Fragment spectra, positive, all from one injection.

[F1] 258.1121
strong (>30%): 85.029 [C4H5O2+] 198.091 [C13H12NO+ (C2H4O2 lost)] 216.102 [C13H14NO2+ (C2H2O lost)] 244.096 [C14H14NO3+ (CH2 lost)] 258.112 [C15H16NO3+ (precursor)]
medium (5-30%): 69.070 [C5H9+] 81.070 [C6H9+] 83.086 [C6H11+] 91.054 [C7H7+] 95.086 [C7H11+] 107.086 [C8H11+] 119.086 [C9H11+] 147.117 175.148
What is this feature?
Ion C15H16NO3+, likely [M+H]+ of C15H15NO3; structure open. Confidence 0.91. Observed at 4.6 min.

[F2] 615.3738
strong (>30%): 385.310 [C26H41O2+]
medium (5-30%): 95.085 [C7H11+] 129.091 [C7H13O2+] 135.117 [C10H15+] 145.101 [C11H13+] 159.117 [C12H15+] 197.081 [C10H13O4+] 227.180 [C17H23+] 253.195 [C19H25+] 323.273 [C24H35+] 349.289 367.300 386.314 403.320 [C26H43O3+]
What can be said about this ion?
Ion C32H55O11+, likely [M+H]+ of C32H54O11; structure open. Confidence 0.93. Observed at 4.4 min.

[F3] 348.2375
strong (>30%): 81.070 [C6H9+] 95.086 [C7H11+] 111.080 [C7H11O+] 123.080 [C8H11O+] 139.075 [C8H11O2+] 161.133 [C12H17+]
medium (5-30%): 71.086 [C5H11+] 79.054 [C6H7+] 93.070 [C7H9+] 99.080 [C6H11O+] 105.070 [C8H9+] 119.085 [C9H11+] 175.148 [C13H19+] 221.154 [C14H21O2+]
Best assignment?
Ion C17H34NO6+, likely [M+NH4]+ of C17H30O6; structure open. Confidence 0.96. Observed at 4.3 min.

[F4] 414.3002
strong (>30%): 76.040 [C2H6NO2+] 107.085 [C8H11+] 147.117 [C11H15+] 158.081 [C7H12NO3+] 161.133 [C12H17+] 201.164 [C15H21+] 215.179 [C16H23+] 321.258 [C24H33+ (C2H7NO3 lost)] 339.268 [C24H35O+ (C2H5NO2 lost)] 414.300 [C26H40NO3+ (precursor)]
medium (5-30%): 81.070 [C6H9+] 95.086 [C7H11+] 135.117 [C10H15+] 175.148 [C13H19+]
What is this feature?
Composition C26H40NO3+; not identified further. Class: Steroids and steroid derivatives. Possibly formed in the source. Confidence 1.00. Observed at 4.5 min.

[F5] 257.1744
strong (>30%): 81.070 [C6H9+] 175.148 [C13H19+ (CH6O4 lost)] 185.132 [C14H17+ (H8O4 lost)] 221.154 [C14H21O2+ (2 H2O lost)] 257.174 [C14H25O4+ (precursor)]
medium (5-30%): 93.070 [C7H9+] 95.086 [C7H11+] 105.070 [C8H9+] 107.085 [C8H11+] 119.086 [C9H11+] 123.080 [C8H11O+] 161.132 [C12H17+ (C2H8O4 lost)] 193.159 [C13H21O+ (CH2O2 + H2O lost)] 203.143 [C14H19O+ (3 H2O lost)]
Best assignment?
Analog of Brassylic acid (O=C(O)CCCCCCCCCCCC(=O)O); mass difference +12.0000, +C. Formula C14H24O4, [M+H]+. Treat the relationship as a lead only. Observed at 4.6 min.

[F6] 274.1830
strong (>30%): 69.070 [C5H9+] 81.070 [C6H9+] 95.085 [C7H11+] 145.032 [C6H9O2S+] 161.132 [C12H17+] 169.105 [C10H17S+] 211.115 [C12H19OS+ (C2H9NO lost)] 229.126 [C12H21O2S+ (C2H7N lost)] 257.157 [C14H25O2S+ (NH3 lost)]
medium (5-30%): 61.011 [C2H5S+] 119.086 [C9H11+] 127.021 [C6H7OS+] 135.117 [C10H15+] 137.132 [C10H17+]
Identity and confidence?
Composition C14H28NO2S+; not identified further. Confidence 0.93. Observed at 4.5 min.

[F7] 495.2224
strong (>30%): 165.091 [C10H13O2+] 301.179 [C19H25O3+]
medium (5-30%): 125.096 [C8H13O+] 149.096 [C10H13O+] 177.091 [C11H13O2+] 189.091 [C12H13O2+] 203.107 [C13H15O2+] 273.148 [C17H21O3+] 283.169 [C19H23O2+] 319.190 [C19H27O4+]
weak (<5%): 85.028 [C4H5O2+] 166.094 205.122 [C13H17O2+] 255.174 [C18H23O+]
Annotation?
Composition C25H35O10+; not identified further. Confidence 0.94. Observed at 4.3 min.

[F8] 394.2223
strong (>30%): 165.091 [C10H13O2+]
medium (5-30%): 69.070 [C5H9+] 111.117 [C8H15+] 129.127 [C8H17O+] 149.096 [C10H13O+] 158.081 [C7H12NO3+] 166.094 177.091 [C11H13O2+] 189.092 [C12H13O2+] 203.107 [C13H15O2+] 273.149 [C17H21O3+] 283.169 [C19H23O2+] 301.179 [C19H25O3+ (C2H7NO3 lost)] 376.211 [C21H30NO5+ (H2O lost)]
Best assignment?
Ion C21H32NO6+, likely [M+H]+ of C21H31NO6; structure open. Confidence 0.87. Observed at 4.3 min.

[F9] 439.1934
strong (>30%): 199.021 [C6H8NaO6+] 217.032 [C6H10NaO7+] 245.151 [C14H22NaO2+] 263.161 [C14H24NaO3+]
medium (5-30%): 69.070 [C5H9+] 81.070 [C6H9+] 93.070 [C7H9+] 95.086 [C7H11+] 133.101 [C10H13+] 163.149 [C12H19+] 181.011 [C6H6NaO5+] 189.164 [C14H21+] 197.081 [C10H13O4+] 246.155
Best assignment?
Ion C20H32NaO9+, likely [M+Na]+ of C20H32O9; structure open. Confidence 0.92. Observed at 4.4 min.

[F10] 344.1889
strong (>30%): 67.055 [C5H7+] 81.070 [C6H9+] 95.086 [C7H11+] 107.086 [C8H11+] 121.101 [C9H13+] 122.027 [C3H8NO2S+] 177.164 [C13H21+] 344.189 [C17H30NO4S+ (precursor)]
medium (5-30%): 79.055 [C6H7+] 93.070 [C7H9+] 109.101 [C8H13+] 135.117 [C10H15+] 161.133 [C12H17+] 240.196 [C14H26NO2+]
Identity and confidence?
Composition C17H30NO4S+; not identified further. Class: Carboxylic acids and derivatives. Confidence 0.93. Observed at 4.6 min.

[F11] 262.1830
strong (>30%): 149.133 [C11H17+] 167.143 [C11H19O+ (C2H9NOS lost)] 245.157 [C13H25O2S+ (NH3 lost)]
medium (5-30%): 61.011 [C2H5S+] 69.070 [C5H9+] 81.070 [C6H9+] 83.086 [C6H11+] 93.070 [C7H9+] 97.065 [C6H9O+] 107.086 [C8H11+] 111.080 [C7H11O+] 121.101 [C9H13+] 185.154 [C11H21O2+ (C2H7NS lost)] 209.117
Which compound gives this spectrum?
Best formula C13H27NO2S as [M+H]+; not identified further. Observed at 4.4 min.

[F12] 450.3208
strong (>30%): 76.040 [C2H6NO2+] 339.267 [C24H35O+] 414.300 [C26H40NO3+ (2 H2O lost)]
medium (5-30%): 81.070 [C6H9+] 95.085 [C7H11+] 109.101 [C8H13+] 119.086 [C9H11+] 133.101 [C10H13+] 135.117 [C10H15+] 145.101 [C11H13+] 158.081 [C7H12NO3+] 201.164 [C15H21+] 208.064 321.257 [C24H33+]
Which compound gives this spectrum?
C26H43NO5, [M+H]+: Glycoursodeoxycholic acid or an isomer (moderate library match). CC(CCC(=O)NCC(=O)O)C1CCC2C3C(O)CC4CC(O)CCC4(C)C3CCC12C The isomer glycodeoxycholic acid (CC(CCC(=O)NCC(=O)O)C1CCC2C3CCC4CC(O)CCC4(C)C3CC(O)C12C) fits about as well. Observed at 4.6 min.

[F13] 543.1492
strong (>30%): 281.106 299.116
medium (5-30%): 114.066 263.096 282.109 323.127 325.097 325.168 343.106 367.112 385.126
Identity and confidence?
No confident match or formula. Observed at 4.5 min.

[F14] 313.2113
strong (>30%): 130.050 [C5H8NO3+] 147.076 [C5H11N2O3+]
medium (5-30%): 83.061 [C4H7N2+] 83.086 [C6H11+] 84.045 [C4H6NO+] 85.028 [C4H5O2+] 93.070 [C7H9+] 101.071 [C4H9N2O+] 129.066 [C5H9N2O2+] 149.133 [C11H17+] 167.143 [C11H19O+] 184.170 [C11H22NO+] 296.186 [C16H26NO4+ (NH3 lost)] 313.211 [C16H29N2O4+ (precursor)]
What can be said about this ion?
Composition C16H29N2O4+; not identified further. Class: Carboxylic acids and derivatives. Confidence 1.00. Observed at 4.5 min.

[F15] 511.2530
strong (>30%): 335.220 [C20H31O4+]
medium (5-30%): 95.085 [C7H11+] 109.101 [C8H13+] 121.101 [C9H13+] 135.116 [C10H15+] 141.018 [C6H5O4+] 145.101 [C11H13+] 147.117 [C11H15+] 253.195 [C19H25+] 271.205 [C19H27O+] 281.189 [C20H25O+] 287.200 [C19H27O2+] 299.200 [C20H27O2+] 317.211 [C20H29O3+]
Identity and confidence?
Ion C26H39O10+, likely [M+H]+ of C26H38O10; structure open. Confidence 0.95. Observed at 4.3 min.

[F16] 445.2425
strong (>30%): 67.055 [C5H7+] 81.070 [C6H9+] 83.086 [C6H11+] 93.070 [C7H9+] 95.086 [C7H11+] 107.086 [C8H11+] 109.101 [C8H13+] 121.101 [C9H13+] 135.117 [C10H15+] 187.002 205.013 233.008 233.190 [C16H25O+] 251.200 [C16H27O2+]
What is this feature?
Composition C22H37O9+; not identified further. Confidence 0.96. Observed at 4.4 min.

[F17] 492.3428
strong (>30%): 414.300 [C26H40NO3+ (CH6N2O2 lost)]
medium (5-30%): 76.040 [C2H6NO2+] 81.070 [C6H9+] 95.086 [C7H11+] 107.086 [C8H11+] 149.133 [C11H17+] 158.081 [C7H12NO3+] 161.133 [C12H17+] 175.148 [C13H19+] 201.163 [C15H21+] 215.180 [C16H23+] 321.257 [C24H33+] 339.269 [C24H35O+] 415.303
Annotation?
Ion C27H46N3O5+, likely [M+H]+ of C27H45N3O5; structure open. Confidence 0.83. Observed at 4.5 min.
Structure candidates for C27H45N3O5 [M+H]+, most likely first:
CC(CCC(=O)NCC(=O)O)C1CCC2C3C(O)CC4CC(NC(N)=O)CCC4(C)C3CCC12C (in silico) (0.15)
none of these (0.85)

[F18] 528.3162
strong (>30%): 141.018 [C6H5O4+] 281.226 [C21H29+] 299.236 [C21H31O+] 317.247 [C21H33O2+]
medium (5-30%): 81.070 [C6H9+] 121.101 [C9H13+] 133.101 [C10H13+] 145.101 [C11H13+] 159.117 [C12H15+] 173.133 [C13H17+] 199.148 [C15H19+] 255.210 [C19H27+] 300.240 353.232 [C20H33O5+]
Which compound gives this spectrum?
Ion C27H46NO9+, likely [M+NH4]+ of C27H42O9; structure open. Class: Steroids and steroid derivatives. Confidence 0.98. Observed at 4.4 min.

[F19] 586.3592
strong (>30%): 357.279 [C24H37O2+]
medium (5-30%): 81.070 [C6H9+] 109.101 [C8H13+] 121.101 [C9H13+] 135.117 [C10H15+] 141.018 [C6H5O4+] 147.117 [C11H15+] 161.132 [C12H17+] 175.148 [C13H19+] 189.163 [C14H21+] 215.180 [C16H23+] 221.154 [C14H21O2+] 339.268 358.282
Identity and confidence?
Ion C30H52NO10+, likely [M+NH4]+ of C30H48O10; structure open. Confidence 0.97. Observed at 4.6 min.
Structure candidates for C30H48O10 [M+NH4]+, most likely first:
CC(CCC(=O)O)C1CCC2C3C(O)CC4CC(OC5OC(C(=O)O)C(O)C(O)C5O)CCC4(C)C3CCC12C (0.14)
chenodeoxycholoyl-24-O-(beta-glucuronate), CC(CCC(=O)OC1OC(C(=O)O)C(O)C(O)C1O)C1CCC2C3C(O)CC4CC(O)CCC4(C)C3CCC12C (0.11)
hyodeoxycholate 6-O-(beta-glucuronate), CC(CCC(=O)O)C1CCC2C3CC(OC4OC(C(=O)O)C(O)C(O)C4O)C4CC(O)CCC4(C)C3CCC12C (0.06)
deoxycholic acid 3-glucuronide, CC(CCC(=O)O)C1CCC2C3CCC4CC(OC5OC(C(=O)O)C(O)C(O)C5O)CCC4(C)C3CC(O)C12C (0.05)
none of these (0.64)

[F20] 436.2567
strong (>30%): 81.070 [C6H9+] 109.101 [C8H13+] 189.164 [C14H21+] 207.174 [C14H23O+]
medium (5-30%): 69.070 [C5H9+] 83.086 [C6H11+] 95.085 [C7H11+] 97.101 [C7H13+] 107.086 [C8H11+] 119.085 [C9H11+] 123.117 [C9H15+] 133.101 [C10H13+] 141.018 [C6H5O4+] 225.185 [C14H25O2+]
Annotation?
Ion C20H38NO9+, likely [M+NH4]+ of C20H34O9; structure open. Confidence 0.95. Observed at 4.4 min.

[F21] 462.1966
strong (>30%): 209.117 [C12H17O3+] 251.128 [C14H19O4+]
medium (5-30%): 210.121 269.138 [C14H21O5+]
Best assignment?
Ion C20H32NO11+, likely [M+NH4]+ of C20H28O11; structure open. Confidence 0.99. Observed at 4.5 min.

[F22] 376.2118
strong (>30%): 165.091 [C10H13O2+]
medium (5-30%): 149.096 [C10H13O+] 177.091 [C11H13O2+] 189.091 [C12H13O2+] 203.107 [C13H15O2+] 283.169 [C19H23O2+ (C2H7NO3 lost)] 301.179 [C19H25O3+ (C2H5NO2 lost)]
weak (<5%): 97.101 [C7H13+] 125.096 [C8H13O+] 166.094 205.122 [C13H17O2+]
Annotation?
Composition C21H30NO5+; not identified further. Confidence 0.96. Observed at 4.3 min.

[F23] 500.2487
strong (>30%): 151.075 [C9H11O2+] 191.107 [C12H15O2+] 289.179 [C18H25O3+]
medium (5-30%): 141.018 [C6H5O4+] 162.112 [C7H16NO3+] 163.075 [C10H11O2+] 175.075 [C11H11O2+] 271.169 [C18H23O2+] 290.182 307.190 [C18H27O4+]
weak (<5%): 85.028 [C4H5O2+] 152.079 217.086 [C13H13O3+] 291.086
Which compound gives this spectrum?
Ion C24H38NO10+, likely [M+NH4]+ of C24H34O10; structure open. Confidence 0.99. Observed at 4.3 min.

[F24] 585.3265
strong (>30%): 355.263 [C24H35O2+]
medium (5-30%): 145.101 [C11H13+] 159.117 [C12H15+] 337.254 356.266 373.275 [C24H37O3+]
Annotation?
[M+H]+ of C30H48O11. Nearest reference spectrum Cholic acid glucuronide, CC(CCC(=O)O)C1CCC2C3C(O)CC4CC(OC5OC(C(=O)O)C(O)C(O)C5O)CCC4(C)C3CC(O)C12C; the fit is partial, so an isomer is as likely. Belongs to Lipids and lipid-like molecules > Steroids and steroid derivatives. Observed at 4.5 min.

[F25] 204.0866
strong (>30%): 138.055 [C7H8NO2+ (CH6O3 lost)]
medium (5-30%): 60.045 [C2H6NO+] 84.044 [C4H6NO+] 84.960 96.044 [C5H6NO+] 98.060 [C5H8NO+] 116.997 126.055 [C6H8NO2+ (C2H6O3 lost)] 135.008 144.066 [C6H10NO3+ (C2H4O2 lost)] 163.003 168.066 [C8H10NO3+ (2 H2O lost)]
weak (<5%): 98.987 144.992
What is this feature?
Composition C8H14NO5+; not identified further. Class: Organooxygen compounds. Confidence 1.00. Observed at 4.4 min.

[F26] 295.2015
strong (>30%): 121.101 [C9H13+] 278.175 [C16H24NO3+ (NH3 lost)] 295.201 [C16H27N2O3+ (precursor)]
medium (5-30%): 69.070 [C5H9+] 79.054 [C6H7+] 81.070 [C6H9+] 93.070 [C7H9+] 95.086 [C7H11+] 107.085 [C8H11+] 108.044 [C6H6NO+] 109.102 [C8H13+] 157.102 159.117 [C12H15+] 277.214
Which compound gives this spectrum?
Ion formula probably C16H27N2O3+. Confidence 0.80. Observed at 4.6 min.

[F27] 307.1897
strong (>30%): 122.027 151.075 [C9H11O2+]
medium (5-30%): 69.070 [C5H9+] 76.022 83.086 [C6H11+] 88.039 130.050 163.075 [C10H11O2+] 164.038 181.105 182.118 191.106 [C12H15O2+] 201.131 289.180 [C18H25O3+ (H2O lost)]
Which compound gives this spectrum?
Ion C18H27O4+, likely [M+H]+ of C18H26O4; structure open. Confidence 0.92. Observed at 4.3 min.
Structure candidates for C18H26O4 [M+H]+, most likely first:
5'-Carboxy-gamma-chromanol, Cc1c(O)cc2c(c1C)OC(C)(CCCC(C)C(=O)O)CC2 (0.43)
none of these (0.57)

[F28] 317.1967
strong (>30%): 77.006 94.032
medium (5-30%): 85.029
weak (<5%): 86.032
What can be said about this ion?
Unknown. Observed at 4.3 min.

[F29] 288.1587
strong (>30%): 203.070 [C12H11O3+ (C5H11N lost)] 288.159 [C17H22NO3+ (precursor)]
medium (5-30%): 112.076 [C6H10NO+] 137.060 [C8H9O2+] 204.074
weak (<5%): 69.070 [C5H9+]
What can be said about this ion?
Composition C17H22NO3+; not identified further. Class: Phenols. Confidence 1.00. Observed at 4.6 min.

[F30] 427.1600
strong (>30%): 209.117 [C12H17O3+]
medium (5-30%): 85.028 [C4H5O2+] 114.066 210.121 251.128 [C14H19O4+] 269.138 [C14H21O5+] 367.139 [C18H23O8+ (C2H4O2 lost)] 409.150 [C20H25O9+ (H2O lost)]
weak (<5%): 247.133 [C15H19O3+] 275.128 [C16H19O4+]
Identity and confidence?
Composition C20H27O10+; not identified further. Confidence 0.98. Observed at 4.5 min.

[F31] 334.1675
strong (>30%): 130.050 [C5H8NO3+]
medium (5-30%): 69.070 [C5H9+] 76.022 [C2H6NS+] 84.044 [C4H6NO+] 118.032 [C4H8NOS+] 122.027 [C3H8NO2S+] 135.117 [C10H15+] 146.027 [C5H8NO2S+] 153.127 [C10H17O+] 164.038 [C5H10NO3S+] 171.138 [C10H19O2+] 228.142 [C12H22NOS+] 270.152 [C14H24NO2S+ (CH2O2 + H2O lost)] 288.162 [C14H26NO3S+ (CH2O2 lost)]
Best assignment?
Ion formula probably C15H28NO5S+. Confidence 0.63. Observed at 4.3 min.

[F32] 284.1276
strong (>30%): 120.081 [C8H10N+ phenylalanine immonium] 166.086 [C9H12NO2+ from *NC(Cc1ccccc1)C(=O)O]
medium (5-30%): 61.040 85.029 91.054 [C7H7+ benzyl/tropylium]
weak (<5%): 107.085 238.122 [C16H16NO+ (CH2O2 lost)]
What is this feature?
[M+H]+ of C17H17NO3; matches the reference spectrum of O=C(Cc1ccccc1)NC(Cc1ccccc1)C(=O)O. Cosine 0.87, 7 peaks. Observed at 4.3 min.

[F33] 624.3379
strong (>30%): 145.101 [C11H13+] 309.257 [C23H33+] 337.252 [C24H33O+] 355.264 [C24H35O2+] 448.306 [C26H42NO5+]
medium (5-30%): 141.018 [C6H5O4+] 149.133 [C11H17+] 213.164 [C16H21+] 215.179 [C16H23+] 310.259 319.242 [C24H31+] 373.275 [C24H37O3+] 430.296 [C26H40NO4+] 449.308
Annotation?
Ion C32H50NO11+, likely [M+H]+ of C32H49NO11; structure open. Confidence 0.94. Observed at 4.3 min.

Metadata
Organism or sample type: Homo sapiens
Instrument: Q Exactive
Run details: material: urine; method: C18 RP-UHPLC, positive mode, Q Exactive
Data set: IIN - Seed Urine Data
Accession: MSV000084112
